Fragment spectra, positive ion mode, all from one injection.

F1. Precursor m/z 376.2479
m/z 376.2490, 100 (C22H34NO4+ (precursor)); 151.0390, 35 (C8H7O3+); 178.0621, 25 (C10H10O3+•); 196.0727, 16 (C10H12O4+•); 181.0492, 13 (C9H9O4+); 153.0545, 5 (C8H9O3+); 135.0802, 4 (C9H11O+); 179.0703, 4 (C10H11O3+); 149.0971, 4; 150.0675, 4 (C9H10O2+•); 137.0593, 4 (C8H9O2+); 167.0701, 4 (C9H11O3+); 195.0649, 4 (C10H11O4+); 163.0753, 4 (C10H11O2+); 123.0795, 3 (C8H11O+); 125.0592, 3 (C7H9O2+); 135.0438, 3 (C8H7O2+); 125.0963, 3 (C8H13O+); 299.1114, 3; 73.9733, 3
ID: Ion formula probably C22H34NO4+. Estimated probability 0.78. Retention 221 s.

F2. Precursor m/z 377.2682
m/z 151.0387, 100 (C8H7O3+); 125.0959, 90 (C8H13O+); 178.0620, 67 (C10H10O3+•); 109.1011, 44 (C8H13+); 99.0441, 44 (C5H7O2+); 179.0706, 43 (C10H11O3+); 107.0855, 41 (C8H11+); 196.0724, 40 (C10H12O4+•); 327.1219, 39; 127.1117, 38 (C8H15O+); 181.0492, 35 (C9H9O4+); 93.0699, 34 (C7H9+); 145.1011, 33 (C11H13+); 95.0854, 33 (C7H11+); 121.1011, 31 (C9H13+); 81.0699, 31 (C6H9+); 109.0646, 31 (C7H9O+); 133.1007, 31 (C10H13+); 123.0805, 31 (C8H11O+); 127.0749, 30 (C7H11O2+); 71.0495, 29 (C4H7O+); 173.1320, 29 (C13H17+); 163.1116, 28 (C11H15O+); 151.0749, 28 (C9H11O2+); 149.0962, 28 (C10H13O+); 153.0545, 27 (C8H9O3+); 189.1274, 27 (C13H17O+); 155.1063, 26 (C9H15O2+)
ID: Composition C23H37O4+; not identified further. Estimated probability 1.00. Retention 223 s.

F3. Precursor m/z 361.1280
m/z 179.0702, 100 (C10H11O3+); 329.1015, 92 (C18H17O6+); 343.1174, 67 (C19H19O6+); 167.0703, 60 (C9H11O3+); 175.0387, 56 (C10H7O3+); 147.0440, 46 (C9H7O2+); 207.0650, 45 (C11H11O4+); 269.0808, 38 (C16H13O4+); 119.0490, 37 (C8H7O+); 301.1068, 34 (C17H17O5+); 314.0787, 31 (C17H14O6+•); 333.1329, 31 (C18H21O6+); 361.1262, 30 (C19H21O7+ (precursor)); 328.0940, 30 (C18H16O6+•); 330.1091, 28 (C18H18O6+•); 297.0762, 27 (C17H13O5+); 107.0489, 26 (C7H7O+); 153.0548, 23 (C8H9O3+); 154.0622, 21 (C8H10O3+•); 181.0855, 19 (C10H13O3+); 121.0645, 17 (C8H9O+); 241.0857, 17 (C15H13O3+); 213.0901, 16 (C14H13O2+); 91.0541, 16 (C7H7+); 254.0574, 15 (C15H10O4+•); 181.0650, 15 (C13H9O+); 315.0857, 13 (C17H15O6+); 161.0595, 12 (C10H9O2+)
ID: Composition C19H21O7+; not identified further. Estimated probability 1.00. Retention 223 s.

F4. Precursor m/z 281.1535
m/z 107.0490, 100 (C7H7O+); 133.0647, 82 (C9H9O+); 147.0803, 54 (C10H11O+); 187.1115, 48 (C13H15O+); 161.0962, 11 (C11H13O+); 121.0648, 8 (C8H9O+); 153.0909, 7 (C9H13O2+); 111.0441, 7 (C6H7O2+); 129.0543, 7; 107.0857, 6 (C8H11+); 263.1642, 6; 137.0961, 6 (C9H13O+); 245.1531, 6; 135.0801, 6 (C9H11O+); 109.0648, 5 (C7H9O+); 181.0491, 5; 109.1010, 5 (C8H13+); 99.0439, 5 (C5H7O2+); 125.0959, 5 (C8H13O+); 145.0649, 5 (C10H9O+); 173.0960, 5 (C12H13O+); 159.0799, 4 (C11H11O+); 177.0908, 4 (C11H13O2+); 149.0957, 4 (C10H13O+); 95.0856, 4 (C7H11+); 119.0852, 4; 137.0599, 4; 93.0698, 4
ID: Composition C19H21O2+; not identified further. Estimated probability 0.98. Retention 224 s.

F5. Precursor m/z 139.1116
m/z 139.1116, 100 (C9H15O+ (precursor)); 69.0701, 53 (C5H9+); 93.0698, 50 (C7H9+); 121.1011, 46 (C9H13+); 95.0854, 43 (C7H11+); 81.0700, 40 (C6H9+); 97.0647, 20 (C6H9O+); 55.0547, 20 (C4H7+); 83.0492, 18 (C5H7O+); 79.0543, 17 (C6H7+); 56.9652, 15; 67.0545, 14 (C5H7+); 97.1011, 8 (C7H13+); 69.0338, 6 (C4H5O+); 55.0183, 5 (C3H3O+); 111.1165, 5 (C8H15+); 57.0340, 4 (C3H5O+); 83.0856, 4 (C6H11+); 91.0543, 3 (C7H7+); 111.0804, 3 (C7H11O+); 71.0494, 2 (C4H7O+); 121.0644, 2; 95.0492, 2; 116.9719, 2; 113.9636, 2; 111.0438, 2; 72.9372, 1; 105.0697, 1
ID: Composition C9H15O+; not identified further. Estimated probability 1.00. Retention 224 s.

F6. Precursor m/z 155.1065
m/z 95.0855, 100 (C7H11+); 113.9636, 95; 109.1011, 92 (C8H13+); 67.0545, 71 (C5H7+); 72.9373, 59; 95.0491, 56 (C6H7O+); 131.9741, 52; 71.0494, 46 (C4H7O+); 155.1064, 35 (C9H15O2+ (precursor)); 71.0858, 34 (C5H11+); 85.0284, 26 (C4H5O2+); 90.9476, 25; 99.0440, 24 (C5H7O2+); 137.0960, 24 (C9H13O+); 97.0647, 19 (C6H9O+); 93.0699, 19 (C7H9+); 140.0469, 19; 55.0547, 18 (C4H7+); 81.0699, 18 (C6H9+); 127.1118, 17 (C8H15O+); 99.0804, 16 (C6H11O+); 69.0338, 14 (C4H5O+); 109.0646, 13 (C7H9O+); 119.0856, 13 (C9H11+); 81.0337, 13 (C5H5O+); 123.0439, 10; 69.0702, 10 (C5H9+); 91.0542, 9 (C7H7+)
ID: Composition C9H15O2+; not identified further. Estimated probability 1.00. Retention 225 s.
Chance of each structure: 5-pentyl-3H-furan-2-one, CCCCCC1=CCC(=O)O1 as [M+H]+ 10%; 4-oxononanoic acid, CCCCCC(=O)CCC(=O)O as [M+H-H2O]+ 6%; none of these 84%

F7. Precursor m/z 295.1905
m/z 209.1170, 100 (C12H17O3+); 125.0961, 86 (C8H13O+); 167.1065, 74 (C10H15O2+); 127.1117, 52 (C8H15O+); 153.0908, 50 (C9H13O2+); 195.1011, 49 (C11H15O3+); 107.0851, 43 (C8H11+); 151.1116, 42 (C10H15O+); 95.0855, 40 (C7H11+); 125.0595, 39 (C7H9O2+); 149.0963, 39 (C10H13O+); 99.0439, 37 (C5H7O2+); 133.1012, 37 (C10H13+); 93.0699, 36 (C7H9+); 71.0494, 34 (C4H7O+); 109.0648, 33 (C7H9O+); 121.1012, 33 (C9H13+); 127.0753, 32 (C7H11O2+); 99.0803, 31 (C6H11O+); 155.1062, 30 (C9H15O2+); 191.1064, 30 (C12H15O2+); 111.0804, 30 (C7H11O+); 69.0337, 30 (C4H5O+); 81.0698, 28 (C6H9+); 119.0855, 28 (C9H11+); 139.0747, 28 (C8H11O2+); 277.1794, 27 (C17H25O3+); 295.1880, 27 (C17H27O4+ (precursor))
ID: Composition C17H27O4+; not identified further. Estimated probability 0.97. Retention 226 s.

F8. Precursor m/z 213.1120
m/z 213.1118, 100 (C11H17O4+ (precursor)); 57.0703, 14 (C4H9+); 85.0648, 10 (C5H9O+); 111.0438, 10 (C6H7O2+); 167.1065, 6 (C10H15O2+); 153.0908, 4 (C9H13O2+); 125.0232, 3 (C6H5O3+); 107.0854, 3 (C8H11+); 156.0413, 3 (C7H8O4+•); 93.0699, 3 (C7H9+); 69.0702, 2 (C5H9+); 109.0647, 2 (C7H9O+); 139.0388, 2 (C7H7O3+); 83.0856, 2 (C6H11+); 195.1006, 2 (C11H15O3+); 125.0957, 2 (C8H13O+); 55.0546, 2 (C4H7+); 171.1165, 2; 67.0544, 2 (C5H7+); 157.1009, 2; 99.0439, 2 (C5H7O2+); 135.0802, 1 (C9H11O+); 79.0545, 1 (C6H7+); 95.0853, 1 (C7H11+); 109.1010, 1 (C8H13+); 111.0802, 1 (C7H11O+); 141.0549, 1 (C7H9O3+); 81.0700, 1 (C6H9+)
ID: Ion C11H17O4+, likely [M+H]+ of C11H16O4; structure open. Class: Pyrans. Estimated probability 0.98. Retention 227 s.
Chance of each structure for C11H16O4 [M+H]+: CCCCC(O)c1cc(OC)cc(=O)o1 45%; none of these 55%

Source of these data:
Source given for the study: environmental samples
MS platform: Q Exactive
Method: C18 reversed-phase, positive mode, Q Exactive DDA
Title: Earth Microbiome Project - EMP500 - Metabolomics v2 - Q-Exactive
